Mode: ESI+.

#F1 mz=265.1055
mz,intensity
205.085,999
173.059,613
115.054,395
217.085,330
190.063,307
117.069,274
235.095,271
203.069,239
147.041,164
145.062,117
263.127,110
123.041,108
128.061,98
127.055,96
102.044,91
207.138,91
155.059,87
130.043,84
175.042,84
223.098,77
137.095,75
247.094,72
Composition C14H17O5+; not identified further. RT = 3.6 min.
Peak assignments: 247.094 = C14H15O4+ loss of H2O; 235.095 = C13H15O4+ loss of CH2O; 223.098 = C12H15O4+ loss of C2H2O; 217.085 = C13H13O3+ loss of CH4O2; 205.085 = C12H13O3+ loss of C2H4O2; 203.069 = C12H11O3+ loss of C2H6O2; 173.059 = C11H9O2+ loss of C3H8O3; 147.041 = C9H7O2+; 137.095 = C9H13O+; 127.055 = C10H7+; 117.069 = C9H9+; 115.054 = C9H7+

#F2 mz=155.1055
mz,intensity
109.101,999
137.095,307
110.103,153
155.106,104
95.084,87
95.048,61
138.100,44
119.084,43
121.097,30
C9H15O2+; most likely C9H14O2 as [M+H]+. No structure assigned. RT = 4.3 min.
Peak assignments: 155.106 = C9H15O2+ precursor; 137.095 = C9H13O+ loss of H2O; 119.084 = C9H11+ loss of 2 H2O; 109.101 = C8H13+ loss of CH2O2; 95.084 = C7H11+ loss of C2H4O2; 95.048 = C6H7O+ loss of C3H8O
Chance of each structure for C9H14O2 [M+H]+: 2-nonen-4-olide, CCCCCC1C=CC(=O)O1, p=43%; 2-butan-2-yl-2,3-dihydropyran-6-one, CCC(C)C1CC=CC(=O)O1, p=5%; 2-butyl-3-methyl-2H-furan-5-one, CCCCC1OC(=O)C=C1C, p=3%; not listed, p=49%

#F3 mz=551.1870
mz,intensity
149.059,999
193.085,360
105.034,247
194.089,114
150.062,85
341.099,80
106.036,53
C30H31O10+; most likely C30H30O10 as [M+H]+. No structure assigned. RT = 6.0 min.
Peak assignments: 341.099 = C19H17O6+; 193.085 = C11H13O3+; 149.059 = C9H9O2+; 105.034 = C7H5O+
Chance of each structure for C30H30O10 [M+H]+: O=C(OCCOCCOC(=O)c1ccccc1C(=O)OCCOCCOC(=O)c1ccccc1)c1ccccc1 (in silico), p=22%; not listed, p=78%

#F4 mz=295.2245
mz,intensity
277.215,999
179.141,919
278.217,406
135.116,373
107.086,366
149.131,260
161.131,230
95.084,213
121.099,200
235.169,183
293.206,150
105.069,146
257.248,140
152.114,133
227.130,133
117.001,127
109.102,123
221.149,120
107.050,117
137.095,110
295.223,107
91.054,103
Composition C18H31O3+; not identified further. RT = 6.0 min.
Peak assignments: 295.223 = C18H31O3+ precursor; 277.215 = C18H29O2+ loss of H2O; 235.169 = C15H23O2+ loss of C3H8O; 179.141 = C12H19O+; 161.131 = C12H17+; 149.131 = C11H17+; 137.095 = C9H13O+; 135.116 = C10H15+; 121.099 = C9H13+; 109.102 = C8H13+; 107.086 = C8H11+; 105.069 = C8H9+; 95.084 = C7H11+; 91.054 = C7H7+

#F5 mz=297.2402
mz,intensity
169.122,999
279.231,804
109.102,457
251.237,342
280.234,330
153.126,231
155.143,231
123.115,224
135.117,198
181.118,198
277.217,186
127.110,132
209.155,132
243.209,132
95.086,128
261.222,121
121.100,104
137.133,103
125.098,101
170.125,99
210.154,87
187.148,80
Composition C18H33O3+; not identified further. RT = 6.3 min.
Peak assignments: 279.231 = C18H31O2+ loss of H2O; 261.222 = C18H29O+ loss of 2 H2O; 251.237 = C17H31O+ loss of CH2O2; 243.209 = C18H27+ loss of 3 H2O; 169.122 = C10H17O2+; 155.143 = C10H19O+; 153.126 = C10H17O+; 137.133 = C10H17+; 135.117 = C10H15+; 127.110 = C8H15O+; 123.115 = C9H15+; 121.100 = C9H13+; 109.102 = C8H13+; 95.086 = C7H11+

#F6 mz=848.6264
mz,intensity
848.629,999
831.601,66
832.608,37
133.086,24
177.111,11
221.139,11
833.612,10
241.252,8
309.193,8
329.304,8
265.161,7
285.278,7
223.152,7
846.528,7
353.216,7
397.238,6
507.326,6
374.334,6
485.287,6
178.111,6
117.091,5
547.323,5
C42H90NO15+; most likely C42H86O15 as [M+NH4]+. No structure assigned. RT = 7.2 min.
Peak assignments: 848.629 = C42H90NO15+ precursor; 831.601 = C42H87O15+ loss of NH3; 353.216 = C16H33O8+; 329.304 = C20H41O3+; 285.278 = C18H37O2+; 265.161 = C12H25O6+; 241.252 = C16H33O+; 223.152 = C10H23O5+; 221.139 = C10H21O5+; 177.111 = C8H17O4+; 133.086 = C6H13O3+; 117.091 = C6H13O2+
Chance of each structure for C42H86O15 [M+NH4]+: CCCCCCCCCCCCCCOCCOCCOCCOCCOCCOCCOCCOCCOCCOCCOCCOCCOCCOCCO, p=45%; not listed, p=55%

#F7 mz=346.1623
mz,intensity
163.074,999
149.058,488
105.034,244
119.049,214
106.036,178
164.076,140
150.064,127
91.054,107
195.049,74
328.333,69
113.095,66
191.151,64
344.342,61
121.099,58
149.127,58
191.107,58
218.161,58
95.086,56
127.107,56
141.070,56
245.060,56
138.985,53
C19H24NO5+; most likely C19H20O5 as [M+NH4]+. No structure assigned. Class: Benzene and substituted derivatives. RT = 5.7 min.
Peak assignments: 191.107 = C12H15O2+; 163.074 = C10H11O2+; 149.058 = C9H9O2+; 141.070 = C11H9+; 121.099 = C9H13+; 119.049 = C8H7O+; 113.095 = C7H13O+; 105.034 = C7H5O+; 95.086 = C7H11+; 91.054 = C7H7+
Chance of each structure for C19H20O5 [M+NH4]+: 2-(2-benzoyloxyethoxy)ethyl 4-methylbenzoate, Cc1ccc(C(=O)OCCOCCOC(=O)c2ccccc2)cc1, p=40%; not listed, p=60%

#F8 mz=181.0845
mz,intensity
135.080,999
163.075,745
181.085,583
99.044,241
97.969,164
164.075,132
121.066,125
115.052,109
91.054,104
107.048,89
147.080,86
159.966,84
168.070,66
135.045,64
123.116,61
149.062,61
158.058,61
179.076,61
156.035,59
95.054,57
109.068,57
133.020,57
Composition C10H13O3+; not identified further. RT = 3.7 min.
Peak assignments: 181.085 = C10H13O3+ precursor; 163.075 = C10H11O2+ loss of H2O; 135.080 = C9H11O+ loss of CH2O2; 115.052 = C9H7+ loss of CH6O3; 107.048 = C7H7O+ loss of C3H6O2; 99.044 = C5H7O2+ loss of C5H6O; 91.054 = C7H7+ loss of C3H6O3
Chance of each structure for C10H12O3 [M+H]+: Ethyl (R)-(-)-mandelate, CCOC(=O)C(O)c1ccccc1, p=24%; Dictyofuran B, Cc1cc2c(o1)C(=O)CCC2CO, p=5%; not listed, p=71%

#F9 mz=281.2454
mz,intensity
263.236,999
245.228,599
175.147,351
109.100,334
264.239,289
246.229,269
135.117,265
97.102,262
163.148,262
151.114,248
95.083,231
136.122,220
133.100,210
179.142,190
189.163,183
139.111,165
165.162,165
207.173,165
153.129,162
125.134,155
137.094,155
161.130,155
Composition C18H33O2+; not identified further. RT = 6.2 min.
Peak assignments: 263.236 = C18H31O+ loss of H2O; 245.228 = C18H29+ loss of 2 H2O; 207.173 = C14H23O+ loss of C4H10O; 179.142 = C12H19O+; 165.162 = C12H21+; 163.148 = C12H19+; 139.111 = C9H15O+; 137.094 = C9H13O+; 135.117 = C10H15+; 133.100 = C10H13+; 125.134 = C9H17+; 109.100 = C8H13+; 97.102 = C7H13+

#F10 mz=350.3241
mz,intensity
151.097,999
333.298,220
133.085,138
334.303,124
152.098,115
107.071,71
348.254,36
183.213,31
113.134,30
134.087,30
C19H44NO4+; most likely C19H40O4 as [M+NH4]+. No structure assigned. RT = 6.9 min.
Peak assignments: 333.298 = C19H41O4+ loss of NH3; 151.097 = C6H15O4+; 107.071 = C4H11O3+
Chance of each structure for C19H40O4 [M+NH4]+: 2-[2-(2-tridecoxyethoxy)ethoxy]ethanol, CCCCCCCCCCCCCOCCOCCOCCO, p=10%; 2-[2-[2-(11-methyldodecoxy)ethoxy]ethoxy]ethanol, CC(C)CCCCCCCCCCOCCOCCOCCO, p=4%; not listed, p=86%

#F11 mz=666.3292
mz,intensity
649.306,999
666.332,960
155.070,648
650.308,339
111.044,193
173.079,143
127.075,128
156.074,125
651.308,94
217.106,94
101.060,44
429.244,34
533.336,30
C30H52NO15+; most likely C30H48O15 as [M+NH4]+. No structure assigned. Class: Carboxylic acids and derivatives. RT = 4.8 min.
Peak assignments: 666.332 = C30H52NO15+ precursor; 649.306 = C30H49O15+ loss of NH3; 217.106 = C10H17O5+; 173.079 = C8H13O4+; 155.070 = C8H11O3+; 127.075 = C7H11O2+; 111.044 = C6H7O2+; 101.060 = C5H9O2+
Chance of each structure for C30H48O15 [M+NH4]+: O=C1CCCCC(=O)OCCOCCOC(=O)CCCCC(=O)OCCOCCOC(=O)CCCCC(=O)OCCOCCO1 (in silico), p=21%; not listed, p=79%

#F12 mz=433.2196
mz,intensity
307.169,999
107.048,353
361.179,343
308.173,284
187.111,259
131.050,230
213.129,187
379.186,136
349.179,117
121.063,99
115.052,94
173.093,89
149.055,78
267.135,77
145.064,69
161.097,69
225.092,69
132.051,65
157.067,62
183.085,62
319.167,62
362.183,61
C24H33O7+; most likely C24H32O7 as [M+H]+. No structure assigned. RT = 3.6 min.
Peak assignments: 379.186 = C24H27O4+ loss of 3 H2O; 361.179 = C24H25O3+ loss of H8O4; 349.179 = C23H25O3+ loss of CH8O4; 319.167 = C22H23O2+; 307.169 = C21H23O2+; 267.135 = C18H19O2+; 225.092 = C15H13O2+; 187.111 = C13H15O+; 183.085 = C6H15O6+; 161.097 = C11H13O+; 145.064 = C10H9O+; 131.050 = C9H7O+; 121.063 = C8H9O+; 115.052 = C9H7+; 107.048 = C7H7O+

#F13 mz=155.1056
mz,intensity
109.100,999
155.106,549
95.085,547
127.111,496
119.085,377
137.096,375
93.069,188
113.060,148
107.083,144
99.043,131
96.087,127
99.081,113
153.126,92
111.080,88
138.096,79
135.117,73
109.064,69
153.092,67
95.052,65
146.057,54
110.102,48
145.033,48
C9H15O2+; most likely C9H14O2 as [M+H]+. No structure assigned. RT = 3.5 min.
Peak assignments: 155.106 = C9H15O2+ precursor; 137.096 = C9H13O+ loss of H2O; 127.111 = C8H15O+ loss of CO; 119.085 = C9H11+ loss of 2 H2O; 113.060 = C6H9O2+ loss of C3H6; 111.080 = C7H11O+ loss of C2H4O; 109.100 = C8H13+ loss of CH2O2; 109.064 = C7H9O+ loss of C2H6O; 107.083 = C8H11+ loss of CH4O2; 99.081 = C6H11O+ loss of C3H4O; 99.043 = C5H7O2+ loss of C4H8; 95.085 = C7H11+ loss of C2H4O2; 93.069 = C7H9+ loss of C2H6O2
Chance of each structure for C9H14O2 [M+H]+: Octahydrocoumarin, trans-(-)-, O=C1CCC2CCCCC2O1, p=33%; 5-pent-1-enyloxolan-2-one, CCCC=CC1CCC(=O)O1, p=18%; 5-(3-methylbut-1-enyl)oxolan-2-one, CC(C)C=CC1CCC(=O)O1, p=5%; 5-(2,2-dimethylcyclopropyl)oxolan-2-one, CC1(C)CC1C1CCC(=O)O1, p=3%; not listed, p=41%

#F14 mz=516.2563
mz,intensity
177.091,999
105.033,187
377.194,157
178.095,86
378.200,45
C28H38NO8+; most likely C28H34O8 as [M+NH4]+. No structure assigned. RT = 6.8 min.
Peak assignments: 377.194 = C21H29O6+; 177.091 = C11H13O2+; 105.033 = C7H5O+

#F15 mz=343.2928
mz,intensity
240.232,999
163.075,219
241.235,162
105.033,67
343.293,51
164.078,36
Composition C19H39N2O3+; not identified further. RT = 4.6 min.
Peak assignments: 343.293 = C19H39N2O3+ precursor; 240.232 = C15H30NO+; 163.075 = C10H11O2+; 105.033 = C7H5O+

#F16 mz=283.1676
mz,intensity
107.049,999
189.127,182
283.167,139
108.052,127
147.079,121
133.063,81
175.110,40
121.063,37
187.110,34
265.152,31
Composition C19H23O2+; not identified further. RT = 3.5 min.
Peak assignments: 283.167 = C19H23O2+ precursor; 189.127 = C13H17O+ loss of C6H6O; 175.110 = C12H15O+; 147.079 = C10H11O+; 133.063 = C9H9O+; 107.049 = C7H7O+
Chance of each structure for C19H24O3 [M+H-H2O]+: Centrolobol, Oc1ccc(CCCCC(O)CCc2ccc(O)cc2)cc1, p=10%; not listed, p=90%

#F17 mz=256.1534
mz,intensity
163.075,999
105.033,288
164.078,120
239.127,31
C13H22NO4+; most likely C13H18O4 as [M+NH4]+. No structure assigned. RT = 4.0 min.
Peak assignments: 163.075 = C10H11O2+ loss of C3H11NO2; 105.033 = C7H5O+
Chance of each structure for C13H18O4 [M+NH4]+: 1-(2-hydroxypropoxy)propan-2-yl benzoate, CC(O)COCC(C)OC(=O)c1ccccc1, p=28%; 1-(1-hydroxypropan-2-yloxy)propan-2-yl benzoate, CC(CO)OCC(C)OC(=O)c1ccccc1, p=9%; 2-(2-hydroxypropoxy)propyl benzoate, CC(O)COC(C)COC(=O)c1ccccc1, p=7%; 2-(1-hydroxypropan-2-yloxy)propyl benzoate, CC(CO)OC(C)COC(=O)c1ccccc1, p=3%; not listed, p=53%

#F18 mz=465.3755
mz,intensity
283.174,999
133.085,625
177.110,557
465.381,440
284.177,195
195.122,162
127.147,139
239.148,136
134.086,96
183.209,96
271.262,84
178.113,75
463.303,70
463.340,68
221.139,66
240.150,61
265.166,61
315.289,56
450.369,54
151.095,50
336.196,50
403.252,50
C25H53O7+; most likely C25H52O7 as [M+H]+. No structure assigned. RT = 6.9 min.
Peak assignments: 465.381 = C25H53O7+ precursor; 315.289 = C19H39O3+; 283.174 = C12H27O7+; 271.262 = C17H35O2+; 239.148 = C10H23O6+; 195.122 = C8H19O5+; 183.209 = C13H27+; 151.095 = C6H15O4+; 127.147 = C9H19+
Chance of each structure for C25H52O7 [M+H]+: CCCCCCCCCCCCCOCCOCCOCCOCCOCCOCCO, p=21%; CC(C)CCCCCCCCCCOCCOCCOCCOCCOCCOCCO, p=12%; not listed, p=67%

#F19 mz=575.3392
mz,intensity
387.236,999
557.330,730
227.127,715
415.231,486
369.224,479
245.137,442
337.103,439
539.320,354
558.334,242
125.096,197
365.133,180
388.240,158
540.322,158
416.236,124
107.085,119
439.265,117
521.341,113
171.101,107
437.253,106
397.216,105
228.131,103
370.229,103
C29H51O11+; most likely C29H50O11 as [M+H]+. No structure assigned. RT = 5.1 min.
Peak assignments: 557.330 = C29H49O10+ loss of H2O; 539.320 = C29H47O9+ loss of 2 H2O; 439.265 = C24H39O7+; 415.231 = C21H35O8+; 397.216 = C21H33O7+; 387.236 = C20H35O7+; 369.224 = C20H33O6+; 245.137 = C12H21O5+; 227.127 = C12H19O4+; 171.101 = C9H15O3+; 125.096 = C8H13O+; 107.085 = C8H11+

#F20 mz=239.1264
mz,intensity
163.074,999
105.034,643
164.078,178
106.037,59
C13H19O4+; most likely C13H18O4 as [M+H]+. No structure assigned. RT = 3.9 min.
Peak assignments: 163.074 = C10H11O2+ loss of C3H8O2; 105.034 = C7H5O+
Chance of each structure for C13H18O4 [M+H]+: 1-(2-hydroxypropoxy)propan-2-yl benzoate, CC(O)COCC(C)OC(=O)c1ccccc1, p=19%; 1-(1-hydroxypropan-2-yloxy)propan-2-yl benzoate, CC(CO)OCC(C)OC(=O)c1ccccc1, p=9%; 2-(2-hydroxypropoxy)propyl benzoate, CC(O)COC(C)COC(=O)c1ccccc1, p=8%; 3-(3-hydroxypropoxy)propyl benzoate, O=C(OCCCOCCCO)c1ccccc1, p=6%; 2-(1-hydroxypropan-2-yloxy)propyl benzoate, CC(CO)OC(C)COC(=O)c1ccccc1, p=4%; not listed, p=54%

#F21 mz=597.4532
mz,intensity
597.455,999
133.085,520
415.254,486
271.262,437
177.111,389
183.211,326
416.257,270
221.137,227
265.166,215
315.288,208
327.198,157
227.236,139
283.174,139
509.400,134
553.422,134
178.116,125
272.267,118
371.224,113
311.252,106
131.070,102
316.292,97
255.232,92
C31H65O10+; most likely C31H64O10 as [M+H]+. No structure assigned. RT = 6.7 min.
Peak assignments: 597.455 = C31H65O10+ precursor; 553.422 = C29H61O9+ loss of C2H4O; 509.400 = C27H57O8+ loss of C4H8O2; 415.254 = C18H39O10+; 371.224 = C16H35O9+; 327.198 = C14H31O8+; 315.288 = C19H39O3+; 283.174 = C12H27O7+; 271.262 = C17H35O2+; 265.166 = C12H25O6+; 255.232 = C16H31O2+; 227.236 = C15H31O+; 221.137 = C10H21O5+; 183.211 = C13H27+; 177.111 = C8H17O4+; 133.085 = C6H13O3+; 131.070 = C6H11O3+
Chance of each structure for C31H64O10 [M+H]+: CCCCCCCCCCCCCOCCOCCOCCOCCOCCOCCOCCOCCOCCO, p=16%; CC(C)CCCCCCCCCCOCCOCCOCCOCCOCCOCCOCCOCCOCCO, p=5%; not listed, p=79%

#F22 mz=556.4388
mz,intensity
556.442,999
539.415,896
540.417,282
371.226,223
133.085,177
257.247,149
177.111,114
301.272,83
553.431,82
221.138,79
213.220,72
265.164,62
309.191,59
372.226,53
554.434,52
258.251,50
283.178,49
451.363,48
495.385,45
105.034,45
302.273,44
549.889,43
C28H62NO9+; most likely C28H58O9 as [M+NH4]+. No structure assigned. RT = 6.6 min.
Peak assignments: 556.442 = C28H62NO9+ precursor; 539.415 = C28H59O9+ loss of NH3; 495.385 = C26H55O8+ loss of C2H7NO; 451.363 = C24H51O7+; 371.226 = C16H35O9+; 301.272 = C18H37O3+; 265.164 = C12H25O6+; 257.247 = C16H33O2+; 221.138 = C10H21O5+; 213.220 = C14H29O+; 177.111 = C8H17O4+; 133.085 = C6H13O3+; 105.034 = C7H5O+
Chance of each structure for C28H58O9 [M+NH4]+: Octaethylene glycol monododecyl ether, CCCCCCCCCCCCOCCOCCOCCOCCOCCOCCOCCOCCO, p=46%; not listed, p=54%

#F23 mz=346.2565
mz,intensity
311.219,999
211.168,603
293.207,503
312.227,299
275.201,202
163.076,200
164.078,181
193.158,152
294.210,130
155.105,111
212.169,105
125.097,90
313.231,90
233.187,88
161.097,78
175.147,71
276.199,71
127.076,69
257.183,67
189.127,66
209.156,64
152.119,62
C18H36NO5+; most likely C18H32O5 as [M+NH4]+. No structure assigned. RT = 3.8 min.
Peak assignments: 311.219 = C18H31O4+ loss of H2O + NH3; 293.207 = C18H29O3+ loss of 2 H2O + NH3; 275.201 = C18H27O2+ loss of H9NO3; 233.187 = C16H25O+; 211.168 = C13H23O2+; 189.127 = C13H17O+; 175.147 = C13H19+; 163.076 = C10H11O2+; 161.097 = C11H13O+; 155.105 = C9H15O2+; 127.076 = C7H11O2+; 125.097 = C8H13O+

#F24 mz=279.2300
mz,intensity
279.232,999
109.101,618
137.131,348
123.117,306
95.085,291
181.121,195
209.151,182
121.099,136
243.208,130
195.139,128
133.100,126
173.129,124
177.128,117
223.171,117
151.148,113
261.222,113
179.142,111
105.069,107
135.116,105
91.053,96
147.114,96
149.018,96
Composition C18H31O2+; not identified further. RT = 5.9 min.
Peak assignments: 279.232 = C18H31O2+ precursor; 261.222 = C18H29O+ loss of H2O; 243.208 = C18H27+ loss of 2 H2O; 223.171 = C14H23O2+ loss of C4H8; 209.151 = C13H21O2+ loss of C5H10; 181.121 = C11H17O2+ loss of C7H14; 179.142 = C12H19O+; 177.128 = C12H17O+; 151.148 = C11H19+; 137.131 = C10H17+; 135.116 = C10H15+; 133.100 = C10H13+; 123.117 = C9H15+; 121.099 = C9H13+; 109.101 = C8H13+; 105.069 = C8H9+; 95.085 = C7H11+; 91.053 = C7H7+

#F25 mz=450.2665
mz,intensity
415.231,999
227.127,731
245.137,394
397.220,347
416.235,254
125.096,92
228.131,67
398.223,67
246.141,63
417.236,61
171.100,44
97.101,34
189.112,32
Ion formula probably C21H40NO9+. RT = 4.3 min.
Peak assignments: 415.231 = C21H35O8+ loss of H2O + NH3; 397.220 = C21H33O7+ loss of 2 H2O + NH3; 245.137 = C12H21O5+; 227.127 = C12H19O4+; 171.100 = C9H15O3+; 125.096 = C8H13O+

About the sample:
Organism: Homo sapiens
Acquired on: maXis
Study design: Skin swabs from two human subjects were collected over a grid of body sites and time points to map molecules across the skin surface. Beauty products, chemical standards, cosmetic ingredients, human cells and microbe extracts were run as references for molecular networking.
Material: skin swab
Study: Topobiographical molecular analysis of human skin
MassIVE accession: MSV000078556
